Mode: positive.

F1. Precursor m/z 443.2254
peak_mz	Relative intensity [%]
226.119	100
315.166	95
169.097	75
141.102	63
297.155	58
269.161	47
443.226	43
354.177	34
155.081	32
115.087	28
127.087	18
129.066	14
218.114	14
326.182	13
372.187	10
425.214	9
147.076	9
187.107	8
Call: Likely formula C18H30N6O7 ([M+H]+, ion C18H31N6O7+). Class: Polypeptides. It comes off at 0.5 min.
Candidates for C18H30N6O7 [M+H]+, with the chance of each: 0.18 CC(N)C(=O)NCC(=O)N1CCCC1C(=O)NC(C)C(=O)NCC(=O)NC(C)C(=O)O (in silico); 0.82 something else
Peaks: 443.226 C18H31N6O7+ (precursor); 425.214 C18H29N6O6+ (loss of H2O); 372.187 C15H26N5O6+ (loss of C3H5NO); 354.177 C15H24N5O5+ (loss of C3H7NO2); 326.182 C14H24N5O4+; 315.166 C13H23N4O5+; 297.155 C13H21N4O4+; 226.119 C10H16N3O3+; 218.114 C8H16N3O4+; 187.107 C8H15N2O3+; 169.097 C8H13N2O2+; 155.081 C7H11N2O2+; 147.076 C5H11N2O3+; 141.102 C7H13N2O+; 129.066 C5H9N2O2+; 127.087 C6H11N2O+; 115.087 C5H11N2O+

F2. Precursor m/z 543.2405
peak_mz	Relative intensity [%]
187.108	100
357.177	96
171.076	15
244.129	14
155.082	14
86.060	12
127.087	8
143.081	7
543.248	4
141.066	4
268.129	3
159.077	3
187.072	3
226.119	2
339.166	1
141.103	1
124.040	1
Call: Likely formula C22H34N6O10 ([M+H]+, ion C22H35N6O10+). It comes off at 0.5 min.
Peaks: 244.129 C10H18N3O4+; 187.108 C8H15N2O3+; 171.076 C7H11N2O3+; 155.082 C7H11N2O2+; 143.081 C6H11N2O2+; 127.087 C6H11N2O+; 86.060 C4H8NO+

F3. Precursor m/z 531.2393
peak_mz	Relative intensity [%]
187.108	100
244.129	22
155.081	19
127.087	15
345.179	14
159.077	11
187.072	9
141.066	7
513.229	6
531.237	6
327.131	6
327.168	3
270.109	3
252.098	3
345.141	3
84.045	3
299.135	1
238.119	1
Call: Likely formula C21H34N6O10 ([M+H]+, ion C21H35N6O10+). Class: Polypeptides. It comes off at 0.5 min.
Peaks: 531.237 C21H35N6O10+ (precursor); 513.229 C21H33N6O9+ (loss of H2O); 244.129 C10H18N3O4+; 187.108 C8H15N2O3+; 159.077 C6H11N2O3+; 155.081 C7H11N2O2+; 141.066 C6H9N2O2+; 127.087 C6H11N2O+

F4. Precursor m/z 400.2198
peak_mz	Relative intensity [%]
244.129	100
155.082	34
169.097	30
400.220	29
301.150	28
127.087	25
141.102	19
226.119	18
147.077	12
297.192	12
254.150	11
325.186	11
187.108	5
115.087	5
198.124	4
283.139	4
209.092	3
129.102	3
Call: Likely formula C17H29N5O6 ([M+H]+, ion C17H30N5O6+). Class: Polypeptides. It comes off at 0.6 min.
Candidates for C17H29N5O6 [M+H]+, with the chance of each: 0.23 CC(NC(=O)C1CCCN1C(=O)CNC(=O)C(N)C(C)C)C(=O)NCC(=O)O (in silico); 0.77 something else
Peaks: 400.220 C17H30N5O6+ (precursor); 325.186 C15H25N4O4+ (loss of C2H5NO2); 301.150 C12H21N4O5+ (loss of C5H9NO); 297.192 C14H25N4O3+; 254.150 C12H20N3O3+; 244.129 C10H18N3O4+; 226.119 C10H16N3O3+; 198.124 C9H16N3O2+; 187.108 C8H15N2O3+; 169.097 C8H13N2O2+; 155.082 C7H11N2O2+; 147.077 C5H11N2O3+; 141.102 C7H13N2O+; 127.087 C6H11N2O+; 115.087 C5H11N2O+

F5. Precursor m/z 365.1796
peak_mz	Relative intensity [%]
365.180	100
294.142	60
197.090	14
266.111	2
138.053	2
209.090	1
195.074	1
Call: Likely formula C15H26N4O5 ([M+Na]+, ion C15H26N4NaO5+). Class: Polypeptides. It comes off at 0.6 min.
Candidates for C15H26N4O5 [M+Na]+, with the chance of each: 0.22 CC(NC(=O)C1CCCN1C(=O)CNC(=O)C(N)C(C)C)C(=O)O (in silico); 0.78 something else
Peaks: 365.180 C15H26N4NaO5+ (precursor); 294.142 C12H21N3NaO4+ (loss of C3H5NO); 197.090 C7H14N2NaO3+

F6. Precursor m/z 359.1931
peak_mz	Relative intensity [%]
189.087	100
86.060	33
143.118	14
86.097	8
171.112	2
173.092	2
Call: Likely formula C15H26N4O6 ([M+H]+, ion C15H27N4O6+). Class: Carboxylic acids and derivatives. It comes off at 0.6 min.
Candidates for C15H26N4O6 [M+H]+, with the chance of each: 0.10 CC(C)CC(NC(=O)CN)C(=O)N1CC(O)CC1C(=O)NCC(=O)O (in silico); 0.04 CCC(C)C(NC(=O)CN)C(=O)N1CC(O)CC1C(=O)NCC(=O)O (in silico); 0.86 something else
Peaks: 189.087 C7H13N2O4+; 143.118 C7H15N2O+; 86.097 C5H12N+; 86.060 C4H8NO+

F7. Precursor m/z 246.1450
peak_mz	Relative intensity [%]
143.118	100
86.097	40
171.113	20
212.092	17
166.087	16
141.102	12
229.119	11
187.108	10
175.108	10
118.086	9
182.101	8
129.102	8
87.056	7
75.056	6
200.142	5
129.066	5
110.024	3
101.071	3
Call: Likely formula C10H19N3O4 ([M+H]+, ion C10H20N3O4+). Class: Carboxylic acids and derivatives. It comes off at 0.6 min.
Peaks: 229.119 C10H17N2O4+ (loss of NH3); 187.108 C8H15N2O3+ (loss of C2H5NO); 175.108 C7H15N2O3+ (loss of C3H5NO); 171.113 C8H15N2O2+ (loss of C2H5NO2); 166.087 C9H12NO2+ (loss of CH8N2O2); 143.118 C7H15N2O+; 141.102 C7H13N2O+; 129.102 C6H13N2O+; 129.066 C5H9N2O2+; 118.086 C5H12NO2+; 87.056 C3H7N2O+; 86.097 C5H12N+; 75.056 C2H7N2O+

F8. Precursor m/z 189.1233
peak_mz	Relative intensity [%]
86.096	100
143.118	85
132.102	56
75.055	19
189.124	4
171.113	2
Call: The ion is C8H17N2O3+. Class: Carboxylic acids and derivatives. It comes off at 0.6 min.
Peaks: 189.124 C8H17N2O3+ (precursor); 143.118 C7H15N2O+ (loss of CH2O2); 132.102 C6H14NO2+ (loss of C2H3NO); 86.096 C5H12N+; 75.055 C2H7N2O+

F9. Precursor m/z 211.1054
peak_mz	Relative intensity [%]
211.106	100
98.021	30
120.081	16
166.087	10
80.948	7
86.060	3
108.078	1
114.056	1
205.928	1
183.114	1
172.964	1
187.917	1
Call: Likely formula C8H16N2O3 ([M+Na]+, ion C8H16N2NaO3+). Class: Carboxylic acids and derivatives. It comes off at 0.6 min.
Peaks: 211.106 C8H16N2NaO3+ (precursor); 120.081 C8H10N+ (loss of H6NNaO3); 108.078 C5H11NNa+; 98.021 C2H5NNaO2+; 86.060 C4H8NO+

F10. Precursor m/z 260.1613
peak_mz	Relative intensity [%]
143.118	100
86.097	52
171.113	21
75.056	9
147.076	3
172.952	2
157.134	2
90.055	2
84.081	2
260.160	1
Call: Likely formula C11H21N3O4 ([M+H]+, ion C11H22N3O4+). It comes off at 0.6 min.
Candidates for C11H21N3O4 [M+H]+, with the chance of each: 0.22 Gly-Ile-Ala, CCC(C)C(NC(=O)CN)C(=O)NC(C)C(=O)O; 0.06 Gly-Leu-Ala, CC(C)CC(NC(=O)CN)C(=O)NC(C)C(=O)O; 0.05 Gly-Ala-Ile, CCC(C)C(NC(=O)C(C)NC(=O)CN)C(=O)O; 0.67 something else
Peaks: 260.160 C11H22N3O4+ (precursor); 171.113 C8H15N2O2+ (loss of C3H7NO2); 143.118 C7H15N2O+; 86.097 C5H12N+; 75.056 C2H7N2O+

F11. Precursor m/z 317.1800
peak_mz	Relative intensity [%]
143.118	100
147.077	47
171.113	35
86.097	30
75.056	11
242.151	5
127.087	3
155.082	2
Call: Likely formula C13H24N4O5 ([M+H]+, ion C13H25N4O5+). Class: Polypeptides. It comes off at 0.6 min.
Peaks: 242.151 C11H20N3O3+ (loss of C2H5NO2); 171.113 C8H15N2O2+; 147.077 C5H11N2O3+; 143.118 C7H15N2O+; 86.097 C5H12N+; 75.056 C2H7N2O+

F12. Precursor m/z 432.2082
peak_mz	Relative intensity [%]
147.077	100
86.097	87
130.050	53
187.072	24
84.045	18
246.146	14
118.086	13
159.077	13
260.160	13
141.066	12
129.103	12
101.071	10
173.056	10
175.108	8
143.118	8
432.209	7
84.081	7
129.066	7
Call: Likely formula C17H29N5O8 ([M+H]+, ion C17H30N5O8+). It comes off at 0.7 min.
Peaks: 432.209 C17H30N5O8+ (precursor); 260.160 C11H22N3O4+; 246.146 C10H20N3O4+; 187.072 C7H11N2O4+; 175.108 C7H15N2O3+; 173.056 C6H9N2O4+; 159.077 C6H11N2O3+; 147.077 C5H11N2O3+; 143.118 C7H15N2O+; 141.066 C6H9N2O2+; 130.050 C5H8NO3+; 129.103 C6H13N2O+; 129.066 C5H9N2O2+; 118.086 C5H12NO2+; 101.071 C4H9N2O+; 86.097 C5H12N+; 84.081 C5H10N+; 84.045 C4H6NO+

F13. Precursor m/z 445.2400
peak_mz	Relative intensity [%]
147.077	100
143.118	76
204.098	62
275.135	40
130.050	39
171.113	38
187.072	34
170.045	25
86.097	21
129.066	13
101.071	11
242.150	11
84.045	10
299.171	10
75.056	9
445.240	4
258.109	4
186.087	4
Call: Likely formula C18H32N6O7 ([M+H]+, ion C18H33N6O7+). It comes off at 0.7 min.
Candidates for C18H32N6O7 [M+H]+, with the chance of each: 0.09 CCC(C)C(NC(=O)CN)C(=O)NC(C)C(=O)NCC(=O)NC(CCC(N)=O)C(=O)O; 0.03 CC(C)CC(NC(=O)CN)C(=O)NC(C)C(=O)NCC(=O)NC(CCC(N)=O)C(=O)O (in silico); 0.88 something else
Peaks: 445.240 C18H33N6O7+ (precursor); 299.171 C13H23N4O4+; 275.135 C10H19N4O5+; 258.109 C10H16N3O5+; 242.150 C11H20N3O3+; 204.098 C7H14N3O4+; 171.113 C8H15N2O2+; 147.077 C5H11N2O3+; 143.118 C7H15N2O+; 130.050 C5H8NO3+; 129.066 C5H9N2O2+; 101.071 C4H9N2O+; 86.097 C5H12N+; 84.045 C4H6NO+; 75.056 C2H7N2O+

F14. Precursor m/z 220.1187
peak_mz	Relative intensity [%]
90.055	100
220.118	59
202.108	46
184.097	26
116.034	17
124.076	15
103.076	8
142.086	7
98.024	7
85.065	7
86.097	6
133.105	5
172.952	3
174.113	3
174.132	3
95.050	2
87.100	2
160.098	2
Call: [M+H]+, C9H17NO5, CC(C)(CO)C(O)C(=O)NCCC(=O)O, pantothenic acid [level 2]. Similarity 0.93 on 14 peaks. It comes off at 0.7 min.
Peaks: 220.118 C9H18NO5+ (precursor); 202.108 C9H16NO4+ (loss of H2O); 184.097 C9H14NO3+ (loss of 2 H2O); 174.113 C8H16NO3+ (loss of CH2O2); 142.086 C7H12NO2+ (loss of C2H6O3); 124.076 C7H10NO+ (loss of C2H8O4); 116.034 C4H6NO3+; 103.076 C5H11O2+; 98.024 C4H4NO2+; 95.050 C6H7O+; 90.055 C3H8NO2+; 85.065 C5H9O+

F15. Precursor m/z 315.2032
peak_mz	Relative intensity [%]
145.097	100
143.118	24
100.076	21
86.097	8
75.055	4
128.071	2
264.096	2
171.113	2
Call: Likely formula C14H26N4O4 ([M+H]+, ion C14H27N4O4+). Class: Carboxylic acids and derivatives. It comes off at 0.7 min.
Peaks: 145.097 C6H13N2O2+; 143.118 C7H15N2O+; 100.076 C5H10NO+; 86.097 C5H12N+

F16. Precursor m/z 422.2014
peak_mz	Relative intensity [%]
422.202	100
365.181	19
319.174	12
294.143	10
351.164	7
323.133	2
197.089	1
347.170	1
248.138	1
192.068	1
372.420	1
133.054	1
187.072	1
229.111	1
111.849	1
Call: Likely formula C17H29N5O6 ([M+Na]+, ion C17H29N5NaO6+). Class: Polypeptides. It comes off at 0.8 min.
Candidates for C17H29N5O6 [M+Na]+, with the chance of each: 0.21 CC(NC(=O)C1CCCN1C(=O)CNC(=O)C(N)C(C)C)C(=O)NCC(=O)O (in silico); 0.79 something else
Peaks: 422.202 C17H29N5NaO6+ (precursor); 351.164 C14H24N4NaO5+ (loss of C3H5NO); 347.170 C15H24N4NaO4+ (loss of C2H5NO2); 323.133 C12H20N4NaO5+ (loss of C5H9NO); 319.174 C14H24N4NaO3+

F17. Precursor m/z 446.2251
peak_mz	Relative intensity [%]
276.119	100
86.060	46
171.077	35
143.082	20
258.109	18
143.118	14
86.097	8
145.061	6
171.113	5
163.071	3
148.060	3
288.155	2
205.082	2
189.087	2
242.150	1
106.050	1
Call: Likely formula C18H31N5O8 ([M+H]+, ion C18H32N5O8+). It comes off at 0.9 min.
Candidates for C18H31N5O8 [M+H]+, with the chance of each: 0.07 CC(C)CC(NC(=O)CN)C(=O)N1CC(O)CC1C(=O)NCC(=O)NC(CO)C(=O)O (in silico); 0.04 CCC(C)C(NC(=O)CN)C(=O)N1CC(O)CC1C(=O)NCC(=O)NC(CO)C(=O)O (in silico); 0.89 something else
Peaks: 276.119 C10H18N3O6+; 258.109 C10H16N3O5+; 171.113 C8H15N2O2+; 171.077 C7H11N2O3+; 145.061 C5H9N2O3+; 143.118 C7H15N2O+; 143.082 C6H11N2O2+; 86.097 C5H12N+; 86.060 C4H8NO+

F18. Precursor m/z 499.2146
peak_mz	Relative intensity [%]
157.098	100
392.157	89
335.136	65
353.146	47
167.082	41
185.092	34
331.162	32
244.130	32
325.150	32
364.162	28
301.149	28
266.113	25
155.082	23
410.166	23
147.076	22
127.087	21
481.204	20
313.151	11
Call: Likely formula C20H30N6O9 ([M+H]+, ion C20H31N6O9+). It comes off at 1.0 min.
Candidates for C20H30N6O9 [M+H]+, with the chance of each: 0.15 CC(NC(=O)CNC(=O)C(CO)NC(=O)C1CCCN1C(=O)CNC(=O)C1CCC(=O)N1)C(=O)O (in silico); 0.85 something else
Peaks: 481.204 C20H29N6O8+ (loss of H2O); 410.166 C17H24N5O7+ (loss of C3H7NO2); 392.157 C17H22N5O6+; 353.146 C15H21N4O6+; 331.162 C13H23N4O6+; 244.130 C10H18N3O4+; 185.092 C8H13N2O3+; 167.082 C8H11N2O2+; 157.098 C7H13N2O2+; 155.082 C7H11N2O2+; 147.076 C5H11N2O3+; 127.087 C6H11N2O+

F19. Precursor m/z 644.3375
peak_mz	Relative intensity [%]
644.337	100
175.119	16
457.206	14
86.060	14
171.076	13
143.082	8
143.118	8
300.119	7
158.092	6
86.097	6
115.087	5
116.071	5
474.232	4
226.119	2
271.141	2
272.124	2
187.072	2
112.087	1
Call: Likely formula C26H45N9O10 ([M+H]+, ion C26H46N9O10+). It comes off at 1.0 min.
Candidates for C26H45N9O10 [M+H]+, with the chance of each: 0.11 CC(C)CC(NC(=O)CN)C(=O)N1CC(O)CC1C(=O)NCC(=O)NC(CCC(=O)O)C(=O)NC(CCCN=C(N)N)C(=O)O; 0.03 CCC(C)C(NC(=O)CN)C(=O)N1CC(O)CC1C(=O)NCC(=O)NC(CCC(=O)O)C(=O)NC(CCCNC(=N)N)C(=O)O (in silico); 0.86 something else
Peaks: 644.337 C26H46N9O10+ (precursor); 226.119 C10H16N3O3+; 175.119 C6H15N4O2+; 171.076 C7H11N2O3+; 158.092 C6H12N3O2+; 143.118 C7H15N2O+; 143.082 C6H11N2O2+; 116.071 C5H10NO2+; 115.087 C5H11N2O+; 112.087 C5H10N3+; 86.097 C5H12N+; 86.060 C4H8NO+

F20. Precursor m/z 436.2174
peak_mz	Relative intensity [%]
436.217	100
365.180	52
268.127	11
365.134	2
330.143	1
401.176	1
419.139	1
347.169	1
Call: Likely formula C18H31N5O6 ([M+Na]+, ion C18H31N5NaO6+). It comes off at 1.0 min.
Candidates for C18H31N5O6 [M+Na]+, with the chance of each: 0.43 CC(N)C(=O)NC(C(=O)NCC(=O)N1CCCC1C(=O)NC(C)C(=O)O)C(C)C; 0.57 something else

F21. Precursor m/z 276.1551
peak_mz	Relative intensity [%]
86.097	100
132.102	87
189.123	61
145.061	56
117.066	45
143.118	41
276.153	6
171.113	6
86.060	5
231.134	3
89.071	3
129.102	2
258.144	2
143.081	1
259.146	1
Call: Likely formula C11H21N3O5 ([M+H]+, ion C11H22N3O5+). Class: Carboxylic acids and derivatives. It comes off at 1.0 min.
Candidates for C11H21N3O5 [M+H]+, with the chance of each: 0.45 Ser-Gly-Leu, CC(C)CC(NC(=O)CNC(=O)C(N)CO)C(=O)O; 0.05 Ser-Gly-Ile, CCC(C)C(NC(=O)CNC(=O)C(N)CO)C(=O)O; 0.50 something else
Peaks: 276.153 C11H22N3O5+ (precursor); 189.123 C8H17N2O3+ (loss of C3H5NO2); 171.113 C8H15N2O2+; 145.061 C5H9N2O3+; 143.118 C7H15N2O+; 132.102 C6H14NO2+; 117.066 C4H9N2O2+; 86.097 C5H12N+; 86.060 C4H8NO+

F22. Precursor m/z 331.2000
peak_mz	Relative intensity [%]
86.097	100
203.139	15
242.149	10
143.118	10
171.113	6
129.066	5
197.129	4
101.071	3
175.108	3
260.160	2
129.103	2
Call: Likely formula C14H26N4O5 ([M+H]+, ion C14H27N4O5+). It comes off at 1.1 min.
Candidates for C14H26N4O5 [M+H]+, with the chance of each: 0.14 CC(C)CC(NC(=O)CNC(=O)C(C)N)C(=O)NC(C)C(=O)O (in silico); 0.86 something else
Peaks: 242.149 C11H20N3O3+ (loss of C3H7NO2); 203.139 C9H19N2O3+; 171.113 C8H15N2O2+; 143.118 C7H15N2O+; 129.066 C5H9N2O2+; 86.097 C5H12N+

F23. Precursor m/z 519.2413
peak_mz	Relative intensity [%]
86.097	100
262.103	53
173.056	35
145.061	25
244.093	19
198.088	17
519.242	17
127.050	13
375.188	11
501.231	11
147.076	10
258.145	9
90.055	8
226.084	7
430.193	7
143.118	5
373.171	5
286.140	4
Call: Likely formula C20H34N6O10 ([M+H]+, ion C20H35N6O10+). Class: Polypeptides. It comes off at 1.1 min.
Peaks: 519.242 C20H35N6O10+ (precursor); 501.231 C20H33N6O9+ (loss of H2O); 430.193 C17H28N5O8+ (loss of C3H7NO2); 375.188 C15H27N4O7+; 373.171 C15H25N4O7+; 286.140 C12H20N3O5+; 262.103 C9H16N3O6+; 258.145 C11H20N3O4+; 244.093 C9H14N3O5+; 198.088 C8H12N3O3+; 173.056 C6H9N2O4+; 147.076 C5H11N2O3+; 145.061 C5H9N2O3+; 143.118 C7H15N2O+; 127.050 C5H7N2O2+; 90.055 C3H8NO2+; 86.097 C5H12N+

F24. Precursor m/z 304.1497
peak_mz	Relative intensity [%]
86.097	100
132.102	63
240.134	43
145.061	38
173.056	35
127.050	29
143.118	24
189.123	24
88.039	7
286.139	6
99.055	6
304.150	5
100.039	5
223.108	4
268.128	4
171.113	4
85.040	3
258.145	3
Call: Likely formula C12H21N3O6 ([M+H]+, ion C12H22N3O6+). Class: Polypeptides. It comes off at 1.1 min.
Candidates for C12H21N3O6 [M+H]+, with the chance of each: 0.17 Asp-Gly-Leu, CC(C)CC(NC(=O)CNC(=O)C(N)CC(=O)O)C(=O)O; 0.09 Asp-Gly-Ile, CCC(C)C(NC(=O)CNC(=O)C(N)CC(=O)O)C(=O)O; 0.74 something else
Peaks: 304.150 C12H22N3O6+ (precursor); 286.139 C12H20N3O5+ (loss of H2O); 240.134 C11H18N3O3+ (loss of CH2O2 + H2O); 223.108 C11H15N2O3+ (loss of CH7NO3); 189.123 C8H17N2O3+; 173.056 C6H9N2O4+; 145.061 C5H9N2O3+; 143.118 C7H15N2O+; 132.102 C6H14NO2+; 127.050 C5H7N2O2+; 100.039 C4H6NO2+; 99.055 C4H7N2O+; 88.039 C3H6NO2+; 86.097 C5H12N+

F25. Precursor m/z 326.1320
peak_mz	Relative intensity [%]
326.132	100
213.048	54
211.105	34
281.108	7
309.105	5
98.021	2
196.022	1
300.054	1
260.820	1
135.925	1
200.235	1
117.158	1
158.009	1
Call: Likely formula C12H21N3O6 ([M+Na]+, ion C12H21N3NaO6+). It comes off at 1.1 min.
Peaks: 326.132 C12H21N3NaO6+ (precursor); 309.105 C12H18N2NaO6+ (loss of NH3); 213.048 C6H10N2NaO5+; 211.105 C8H16N2NaO3+

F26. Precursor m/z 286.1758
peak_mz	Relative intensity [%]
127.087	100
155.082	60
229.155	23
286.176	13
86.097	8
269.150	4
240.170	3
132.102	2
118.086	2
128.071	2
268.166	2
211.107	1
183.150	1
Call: Likely formula C13H23N3O4 ([M+H]+, ion C13H24N3O4+). Class: Polypeptides. It comes off at 1.3 min.
Candidates for C13H23N3O4 [M+H]+, with the chance of each: 0.23 Gly-Pro-Leu, CC(C)CC(NC(=O)C1CCCN1C(=O)CN)C(=O)O; 0.19 Gly-Pro-Ile, CCC(C)C(NC(=O)C1CCCN1C(=O)CN)C(=O)O; 0.58 something else
Peaks: 286.176 C13H24N3O4+ (precursor); 269.150 C13H21N2O4+ (loss of NH3); 229.155 C11H21N2O3+ (loss of C2H3NO); 155.082 C7H11N2O2+; 127.087 C6H11N2O+; 86.097 C5H12N+

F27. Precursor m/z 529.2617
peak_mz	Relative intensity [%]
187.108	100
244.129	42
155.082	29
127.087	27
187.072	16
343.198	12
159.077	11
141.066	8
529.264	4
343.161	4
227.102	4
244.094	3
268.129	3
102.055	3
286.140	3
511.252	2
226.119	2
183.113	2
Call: Likely formula C22H36N6O9 ([M+H]+, ion C22H37N6O9+). Class: Polypeptides. It comes off at 1.4 min.
Candidates for C22H36N6O9 [M+H]+, with the chance of each: 0.14 CC(NC(=O)C1CCCN1C(=O)CNC(=O)C(NC(=O)C(CCC(=O)O)NC(=O)CN)C(C)C)C(=O)O (in silico); 0.86 something else
Peaks: 529.264 C22H37N6O9+ (precursor); 343.161 C14H23N4O6+; 244.129 C10H18N3O4+; 187.108 C8H15N2O3+; 159.077 C6H11N2O3+; 155.082 C7H11N2O2+; 141.066 C6H9N2O2+; 127.087 C6H11N2O+

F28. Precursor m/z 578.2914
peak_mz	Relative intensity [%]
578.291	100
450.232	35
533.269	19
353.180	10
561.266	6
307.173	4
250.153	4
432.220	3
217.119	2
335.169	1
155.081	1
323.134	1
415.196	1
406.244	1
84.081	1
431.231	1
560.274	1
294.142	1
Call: Likely formula C24H41N7O8 ([M+Na]+, ion C24H41N7NaO8+). Class: Polypeptides. It comes off at 1.5 min.
Peaks: 578.291 C24H41N7NaO8+ (precursor); 561.266 C24H38N6NaO8+ (loss of NH3); 533.269 C23H38N6NaO7+ (loss of CH3NO); 250.153 C11H21N3NaO2+

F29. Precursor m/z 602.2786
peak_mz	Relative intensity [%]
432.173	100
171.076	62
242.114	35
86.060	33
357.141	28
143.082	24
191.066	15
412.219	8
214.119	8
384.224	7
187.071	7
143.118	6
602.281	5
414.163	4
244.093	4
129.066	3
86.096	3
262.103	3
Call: Likely formula C24H39N7O11 ([M+H]+, ion C24H40N7O11+). It comes off at 1.5 min.
Peaks: 602.281 C24H40N7O11+ (precursor); 432.173 C16H26N5O9+; 214.119 C9H16N3O3+; 191.066 C6H11N2O5+; 187.071 C7H11N2O4+; 171.076 C7H11N2O3+; 143.118 C7H15N2O+; 143.082 C6H11N2O2+; 86.060 C4H8NO+

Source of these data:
Instrument: Q Exactive
This injection: medium: King's B agar; run type: medium control
Data set: PCL1606-amyloliquefaciens defin
